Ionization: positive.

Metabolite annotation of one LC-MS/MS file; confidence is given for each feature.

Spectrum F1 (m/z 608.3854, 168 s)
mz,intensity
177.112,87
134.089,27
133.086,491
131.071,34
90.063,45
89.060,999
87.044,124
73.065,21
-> Tentative: HO-PEG13-OH (C26H54O14, [M+NH4]+), OCCOCCOCCOCCOCCOCCOCCOCCOCCOCCOCCOCCOCCO, or a close isomer.
Peaks: 177.112 C8H17O4+; 133.086 C6H13O3+; 89.060 C4H9O2+; 87.044 C4H7O2+; 73.065 C4H9O+

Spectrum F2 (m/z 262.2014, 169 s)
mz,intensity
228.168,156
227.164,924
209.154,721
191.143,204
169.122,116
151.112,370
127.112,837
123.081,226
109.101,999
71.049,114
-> C13H28NO4+; most likely C13H24O4 as [M+NH4]+. No structure assigned.
Candidates for C13H24O4 [M+NH4]+, with the chance of each: CC(=O)CCC(O)C1(C)CCC(C(C)(C)O)O1 (0.11); none of these (0.89)
Peaks: 227.164 C13H23O3+ loss of H2O + NH3; 209.154 C13H21O2+ loss of 2 H2O + NH3; 191.143 C13H19O+ loss of H9NO3; 169.122 C10H17O2+ loss of C3H11NO2; 151.112 C10H15O+ loss of C3H13NO3; 127.112 C8H15O+ loss of C5H13NO3; 123.081 C8H11O+ loss of C5H17NO3; 109.101 C8H13+ loss of C5H15NO4; 71.049 C4H7O+ loss of C9H21NO3

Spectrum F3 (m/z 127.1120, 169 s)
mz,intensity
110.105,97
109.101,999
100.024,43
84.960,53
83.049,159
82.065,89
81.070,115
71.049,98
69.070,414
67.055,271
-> Composition C8H15O+; not identified further. May be an in-source fragment of F2.
Peaks: 109.101 C8H13+ loss of H2O; 83.049 C5H7O+ loss of C3H8; 81.070 C6H9+ loss of C2H6O; 71.049 C4H7O+ loss of C4H8; 69.070 C5H9+ loss of C3H6O; 67.055 C5H7+ loss of C3H8O

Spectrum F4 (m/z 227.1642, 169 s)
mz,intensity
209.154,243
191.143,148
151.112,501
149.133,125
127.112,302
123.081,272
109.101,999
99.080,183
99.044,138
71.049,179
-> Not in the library, but it fragments like 7-methylidene-10-oxo-4-propan-2-ylundec-5-enoic acid (C=C(C=CC(CCC(=O)O)C(C)C)CCC(C)=O) offset by -26.0157 = -C2H2. So [M+H]+ of C13H22O3. The link is tentative. May be an in-source fragment of F2.
Peaks: 209.154 C13H21O2+ loss of H2O; 191.143 C13H19O+ loss of 2 H2O; 151.112 C10H15O+ loss of C3H8O2; 149.133 C11H17+ loss of C2H6O3; 127.112 C8H15O+ loss of C5H8O2; 123.081 C8H11O+ loss of C5H12O2; 109.101 C8H13+ loss of C5H10O3; 99.044 C5H7O2+ loss of C8H16O; 71.049 C4H7O+ loss of C9H16O2

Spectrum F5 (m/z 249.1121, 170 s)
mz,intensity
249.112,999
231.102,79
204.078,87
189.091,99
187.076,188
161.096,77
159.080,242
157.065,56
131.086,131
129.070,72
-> Composition C14H17O4+; not identified further.
Peaks: 249.112 C14H17O4+ precursor; 231.102 C14H15O3+ loss of H2O; 204.078 C12H12O3+•; 189.091 C12H13O2+ loss of C2H4O2; 187.076 C12H11O2+ loss of C2H6O2; 161.096 C11H13O+ loss of C3H4O3; 159.080 C11H11O+ loss of C3H6O3; 157.065 C11H9O+ loss of C3H8O3; 131.086 C10H11+ loss of C4H6O4; 129.070 C10H9+ loss of C4H8O4

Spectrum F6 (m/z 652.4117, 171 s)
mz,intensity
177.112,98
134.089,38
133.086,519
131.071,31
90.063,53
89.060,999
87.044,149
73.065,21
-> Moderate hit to HO-PEG14-OH, OCCOCCOCCOCCOCCOCCOCCOCCOCCOCCOCCOCCOCCOCCO; C28H58O15 as [M+NH4]+. The formula is firmer than the structure.
Peaks: 177.112 C8H17O4+; 133.086 C6H13O3+; 131.071 C6H11O3+; 89.060 C4H9O2+; 87.044 C4H7O2+; 73.065 C4H9O+

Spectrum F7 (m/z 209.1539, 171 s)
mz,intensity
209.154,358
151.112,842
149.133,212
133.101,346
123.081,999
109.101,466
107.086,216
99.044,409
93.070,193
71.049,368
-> Composition C13H21O2+; not identified further.
Peaks: 209.154 C13H21O2+ precursor; 151.112 C10H15O+ loss of C3H6O; 149.133 C11H17+ loss of C2H4O2; 133.101 C10H13+ loss of C3H8O2; 123.081 C8H11O+ loss of C5H10O; 109.101 C8H13+ loss of C5H8O2; 107.086 C8H11+ loss of C5H10O2; 99.044 C5H7O2+ loss of C8H14; 93.070 C7H9+ loss of C6H12O2; 71.049 C4H7O+ loss of C9H14O

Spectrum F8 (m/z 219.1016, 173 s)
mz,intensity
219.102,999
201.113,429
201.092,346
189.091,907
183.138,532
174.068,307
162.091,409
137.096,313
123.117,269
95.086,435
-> Composition C13H15O3+; not identified further.
Peaks: 219.102 C13H15O3+ precursor; 201.092 C13H13O2+ loss of H2O; 189.091 C12H13O2+ loss of CH2O; 174.068 C11H10O2+•; 137.096 C9H13O+ loss of C4H2O2; 95.086 C7H11+ loss of C6H4O3

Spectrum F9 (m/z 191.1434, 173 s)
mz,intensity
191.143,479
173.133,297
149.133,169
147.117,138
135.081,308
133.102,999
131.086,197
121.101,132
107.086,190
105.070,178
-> Composition C13H19O+; not identified further.
Peaks: 191.143 C13H19O+ precursor; 173.133 C13H17+ loss of H2O; 149.133 C11H17+ loss of C2H2O; 147.117 C11H15+ loss of C2H4O; 135.081 C9H11O+ loss of C4H8; 133.102 C10H13+ loss of C3H6O; 131.086 C10H11+ loss of C3H8O; 121.101 C9H13+ loss of C4H6O; 107.086 C8H11+ loss of C5H8O; 105.070 C8H9+ loss of C5H10O

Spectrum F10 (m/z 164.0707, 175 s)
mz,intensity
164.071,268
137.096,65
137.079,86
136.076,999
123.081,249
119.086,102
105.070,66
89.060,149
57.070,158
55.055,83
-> Composition C9H10NO2+; not identified further.
Candidates for C9H11NO3 [M+H-H2O]+, with the chance of each: Tyrosine, NC(Cc1ccc(O)cc1)C(=O)O (0.15); none of these (0.85)
Peaks: 164.071 C9H10NO2+ precursor; 136.076 C8H10NO+ loss of CO; 105.070 C8H9+ loss of CHNO2; 55.055 C4H7+ loss of C5H3NO2

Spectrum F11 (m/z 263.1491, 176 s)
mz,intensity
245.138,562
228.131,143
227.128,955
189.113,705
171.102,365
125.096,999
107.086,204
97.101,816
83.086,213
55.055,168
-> Level 3: C12H22O6 | [M+H]+ | MG 9:1;O2 or isomer. Belongs to monoacylglycerol.
Peaks: 245.138 C12H21O5+ loss of H2O; 227.128 C12H19O4+ loss of 2 H2O; 189.113 C9H17O4+ loss of C3H6O2; 171.102 C9H15O3+ loss of C3H8O3; 125.096 C8H13O+ loss of C4H10O5; 107.086 C8H11+ loss of C4H12O6; 97.101 C7H13+ loss of C5H10O6; 83.086 C6H11+ loss of C6H12O6; 55.055 C4H7+

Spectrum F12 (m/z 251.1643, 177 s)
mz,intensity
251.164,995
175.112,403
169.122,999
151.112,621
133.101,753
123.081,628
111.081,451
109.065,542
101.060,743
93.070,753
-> Composition C15H23O3+; not identified further.
Peaks: 251.164 C15H23O3+ precursor; 175.112 C12H15O+ loss of C3H8O2; 169.122 C10H17O2+ loss of C5H6O; 151.112 C10H15O+ loss of C5H8O2; 133.101 C10H13+ loss of C5H10O3; 123.081 C8H11O+ loss of C7H12O2; 111.081 C7H11O+ loss of C8H12O2; 109.065 C7H9O+ loss of C8H14O2; 101.060 C5H9O2+ loss of C10H14O; 93.070 C7H9+ loss of C8H14O3

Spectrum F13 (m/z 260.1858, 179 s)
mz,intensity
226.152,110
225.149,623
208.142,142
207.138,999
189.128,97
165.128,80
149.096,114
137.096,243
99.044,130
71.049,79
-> C13H26NO4+; most likely C13H22O4 as [M+NH4]+. No structure assigned.
Peaks: 225.149 C13H21O3+ loss of H2O + NH3; 207.138 C13H19O2+ loss of 2 H2O + NH3; 189.128 C13H17O+ loss of H9NO3; 165.128 C11H17O+ loss of C2H9NO3; 149.096 C10H13O+ loss of C3H13NO3; 137.096 C9H13O+ loss of C4H13NO3; 99.044 C5H7O2+ loss of C8H19NO2; 71.049 C4H7O+ loss of C9H19NO3

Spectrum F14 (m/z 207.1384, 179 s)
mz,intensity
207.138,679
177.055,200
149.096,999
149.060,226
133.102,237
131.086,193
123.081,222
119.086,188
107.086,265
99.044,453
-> Composition C13H19O2+; not identified further.
Peaks: 207.138 C13H19O2+ precursor; 149.096 C10H13O+ loss of C3H6O; 149.060 C9H9O2+ loss of C4H10; 133.102 C10H13+ loss of C3H6O2; 131.086 C10H11+ loss of C3H8O2; 123.081 C8H11O+ loss of C5H8O; 119.086 C9H11+ loss of C4H8O2; 107.086 C8H11+ loss of C5H8O2; 99.044 C5H7O2+ loss of C8H12

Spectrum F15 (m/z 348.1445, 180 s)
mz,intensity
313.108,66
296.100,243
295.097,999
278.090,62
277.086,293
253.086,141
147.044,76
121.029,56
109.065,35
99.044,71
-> C18H22NO6+; most likely C18H18O6 as [M+NH4]+. No structure assigned.
Candidates for C18H18O6 [M+NH4]+, with the chance of each: O=C(O)CCc1ccc(Oc2cc(CCC(=O)O)ccc2O)cc1 (0.09); O=C(O)CCc1ccc(O)c(-c2cc(CCC(=O)O)ccc2O)c1 (0.08); O=C(O)CC(c1cccc(O)c1)C(CC(=O)O)c1cccc(O)c1 (in silico) (0.03); none of these (0.80)
Peaks: 313.108 C18H17O5+ loss of H2O + NH3; 295.097 C18H15O4+ loss of 2 H2O + NH3; 277.086 C18H13O3+ loss of H9NO3; 253.086 C16H13O3+ loss of C2H9NO3; 147.044 C9H7O2+; 121.029 C7H5O2+; 99.044 C5H7O2+

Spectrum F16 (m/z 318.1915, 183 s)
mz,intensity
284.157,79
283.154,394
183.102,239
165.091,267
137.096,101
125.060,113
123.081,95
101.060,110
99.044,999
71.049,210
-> C15H28NO6+; most likely C15H24O6 as [M+NH4]+. No structure assigned.
Peaks: 283.154 C15H23O5+ loss of H2O + NH3; 183.102 C10H15O3+ loss of C5H13NO3; 165.091 C10H13O2+ loss of C5H15NO4; 137.096 C9H13O+ loss of C6H15NO5; 125.060 C7H9O2+ loss of C8H19NO4; 123.081 C8H11O+ loss of C7H17NO5; 101.060 C5H9O2+; 99.044 C5H7O2+; 71.049 C4H7O+

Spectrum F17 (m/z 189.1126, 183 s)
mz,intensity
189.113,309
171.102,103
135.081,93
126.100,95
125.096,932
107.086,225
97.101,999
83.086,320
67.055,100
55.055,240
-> [M+H]+ of Azelaic acid (C9H16O4); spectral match. O=C(O)CCCCCCCC(=O)O. Compound class: Fatty Acyls.
Peaks: 189.113 C9H17O4+ precursor; 171.102 C9H15O3+ loss of H2O; 135.081 C9H11O+ loss of 3 H2O; 125.096 C8H13O+ loss of CH2O2 + H2O; 107.086 C8H11+ loss of CH6O4; 97.101 C7H13+ loss of C2H4O4; 83.086 C6H11+ loss of C3H6O4; 67.055 C5H7+ loss of C4H10O4; 55.055 C4H7+ loss of C5H10O4

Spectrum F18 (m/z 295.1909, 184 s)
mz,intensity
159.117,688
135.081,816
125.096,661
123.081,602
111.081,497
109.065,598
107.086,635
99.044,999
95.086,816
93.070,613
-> C17H27O4+; most likely C17H26O4 as [M+H]+. No structure assigned.
Peaks: 159.117 C12H15+ loss of C5H12O4; 135.081 C9H11O+ loss of C8H16O3; 125.096 C8H13O+ loss of C9H14O3; 123.081 C8H11O+ loss of C9H16O3; 111.081 C7H11O+ loss of C10H16O3; 109.065 C7H9O+ loss of C10H18O3; 107.086 C8H11+ loss of C9H16O4; 99.044 C5H7O2+ loss of C12H20O2; 95.086 C7H11+; 93.070 C7H9+

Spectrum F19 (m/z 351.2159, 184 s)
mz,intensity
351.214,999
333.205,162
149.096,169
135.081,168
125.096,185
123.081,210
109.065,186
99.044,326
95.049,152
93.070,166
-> No confident match or formula.

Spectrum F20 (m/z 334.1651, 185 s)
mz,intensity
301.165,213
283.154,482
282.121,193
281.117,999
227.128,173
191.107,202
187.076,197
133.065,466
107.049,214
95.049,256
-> C18H24NO5+; most likely C18H20O5 as [M+NH4]+. No structure assigned.
Candidates for C18H20O5 [M+NH4]+, with the chance of each: O=C(O)C(Cc1cccc(O)c1)C(CO)Cc1cccc(O)c1 (in silico) (0.11); none of these (0.89)
Peaks: 281.117 C18H17O3+ loss of 2 H2O + NH3; 227.128 C12H19O4+ loss of C6H5NO; 191.107 C12H15O2+ loss of C6H9NO3; 187.076 C12H11O2+ loss of C6H13NO3; 133.065 C9H9O+; 107.049 C7H7O+; 95.049 C6H7O+

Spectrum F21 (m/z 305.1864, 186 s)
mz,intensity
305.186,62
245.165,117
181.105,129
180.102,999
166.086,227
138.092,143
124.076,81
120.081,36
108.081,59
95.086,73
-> Composition C17H25N2O3+; not identified further.
Peaks: 305.186 C17H25N2O3+ precursor; 245.165 C15H21N2O+ loss of C2H4O2; 180.102 C10H14NO2+ loss of C7H11NO; 166.086 C9H12NO2+ loss of C8H13NO; 138.092 C8H12NO+ loss of C9H13NO2; 124.076 C7H10NO+ loss of C10H15NO2; 108.081 C7H10N+ loss of C10H15NO3; 95.086 C7H11+

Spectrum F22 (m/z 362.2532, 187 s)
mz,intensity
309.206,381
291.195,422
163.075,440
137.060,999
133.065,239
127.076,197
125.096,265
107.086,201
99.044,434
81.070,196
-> C18H36NO6+; most likely C18H32O6 as [M+NH4]+. No structure assigned.
Candidates for C18H32O6 [M+NH4]+, with the chance of each: delta14-9-PhytoF, CCC(O)C=CC(O)C1CC(O)C(CCCCCCCC(=O)O)O1 (0.10); delta14-10-PhytoF, CCC(O)C=CC1OC(C(O)CCCCCCCC(=O)O)CC1O (0.09); none of these (0.81)
Peaks: 309.206 C18H29O4+ loss of 2 H2O + NH3; 291.195 C18H27O3+ loss of H9NO3; 163.075 C10H11O2+ loss of C8H25NO4; 137.060 C8H9O2+; 133.065 C9H9O+; 127.076 C7H11O2+; 125.096 C8H13O+; 107.086 C8H11+; 99.044 C5H7O2+; 81.070 C6H9+

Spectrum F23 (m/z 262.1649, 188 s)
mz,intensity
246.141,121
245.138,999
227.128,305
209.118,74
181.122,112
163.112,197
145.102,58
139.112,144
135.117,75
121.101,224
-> Composition C12H24NO5+; not identified further.
Peaks: 245.138 C12H21O5+ loss of NH3; 227.128 C12H19O4+ loss of H2O + NH3; 209.118 C12H17O3+ loss of 2 H2O + NH3; 181.122 C11H17O2+ loss of CH7NO3; 163.112 C11H15O+ loss of CH9NO4; 145.102 C11H13+ loss of CH11NO5; 139.112 C9H15O+ loss of C3H9NO4; 135.117 C10H15+ loss of C2H9NO5; 121.101 C9H13+ loss of C3H11NO5

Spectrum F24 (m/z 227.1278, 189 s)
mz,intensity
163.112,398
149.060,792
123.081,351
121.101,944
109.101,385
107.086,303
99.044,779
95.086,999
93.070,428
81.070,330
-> Composition C12H19O4+; not identified further.
Peaks: 163.112 C11H15O+ loss of CH2O2 + H2O; 149.060 C9H9O2+ loss of C3H10O2; 123.081 C8H11O+ loss of C4H8O3; 121.101 C9H13+ loss of C3H6O4; 109.101 C8H13+ loss of C4H6O4; 107.086 C8H11+ loss of C4H8O4; 99.044 C5H7O2+ loss of C7H12O2; 95.086 C7H11+ loss of C5H8O4; 93.070 C7H9+ loss of C5H10O4; 81.070 C6H9+ loss of C6H10O4

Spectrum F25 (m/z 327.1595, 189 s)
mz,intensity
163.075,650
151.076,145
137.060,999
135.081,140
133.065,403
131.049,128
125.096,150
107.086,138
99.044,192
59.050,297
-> Composition C20H23O4+; not identified further.
Peaks: 163.075 C10H11O2+ loss of C10H12O2; 151.076 C9H11O2+ loss of C11H12O2; 137.060 C8H9O2+ loss of C12H14O2; 135.081 C9H11O+ loss of C11H12O3; 133.065 C9H9O+ loss of C11H14O3; 131.049 C9H7O+ loss of C11H16O3; 125.096 C8H13O+; 107.086 C8H11+; 99.044 C5H7O2+; 59.050 C3H7O+

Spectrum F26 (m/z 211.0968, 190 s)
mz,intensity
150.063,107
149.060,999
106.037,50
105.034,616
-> C11H15O4+; most likely C11H14O4 as [M+H]+. No structure assigned. Likely class: Benzene and substituted derivatives.
Candidates for C11H14O4 [M+H]+, with the chance of each: 2-(2-Hydroxyethoxy)ethyl benzoate, O=C(OCCOCCO)c1ccccc1 (0.54); none of these (0.46)
Peaks: 149.060 C9H9O2+ loss of C2H6O2; 105.034 C7H5O+ loss of C4H10O3

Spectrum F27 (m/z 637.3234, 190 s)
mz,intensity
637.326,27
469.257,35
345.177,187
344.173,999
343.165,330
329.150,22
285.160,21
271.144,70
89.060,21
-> No annotation.

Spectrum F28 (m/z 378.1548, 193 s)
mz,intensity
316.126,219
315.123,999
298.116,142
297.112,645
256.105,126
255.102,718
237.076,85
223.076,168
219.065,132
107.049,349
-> C19H24NO7+; most likely C19H20O7 as [M+NH4]+. No structure assigned.
Peaks: 315.123 C18H19O5+ loss of CH5NO2; 297.112 C18H17O4+ loss of CH7NO3; 255.102 C16H15O3+ loss of C3H9NO4; 237.076 C12H13O5+ loss of C7H11NO2; 219.065 C12H11O4+ loss of C7H13NO3; 107.049 C7H7O+

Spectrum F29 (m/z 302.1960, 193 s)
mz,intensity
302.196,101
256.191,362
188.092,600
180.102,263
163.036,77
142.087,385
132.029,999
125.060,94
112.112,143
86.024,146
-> C15H28NO5+; most likely C15H27NO5 as [M+H]+. No structure assigned. Likely class: Carboxylic acids and derivatives.
Peaks: 302.196 C15H28NO5+ precursor; 256.191 C14H26NO3+ loss of CH2O2; 188.092 C8H14NO4+ loss of C7H14O; 142.087 C7H12NO2+ loss of C8H16O3; 132.029 C4H6NO4+ loss of C11H22O; 125.060 C7H9O2+ loss of C8H19NO3; 112.112 C7H14N+ loss of C8H14O5; 86.024 C3H4NO2+

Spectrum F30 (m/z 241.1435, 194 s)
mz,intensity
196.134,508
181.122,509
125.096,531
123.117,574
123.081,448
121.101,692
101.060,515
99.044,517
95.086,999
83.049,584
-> Composition C13H21O4+; not identified further.
Peaks: 181.122 C11H17O2+ loss of C2H4O2; 125.096 C8H13O+ loss of C5H8O3; 123.117 C9H15+ loss of C4H6O4; 123.081 C8H11O+ loss of C5H10O3; 121.101 C9H13+ loss of C4H8O4; 101.060 C5H9O2+ loss of C8H12O2; 99.044 C5H7O2+ loss of C8H14O2; 95.086 C7H11+ loss of C6H10O4; 83.049 C5H7O+ loss of C8H14O3
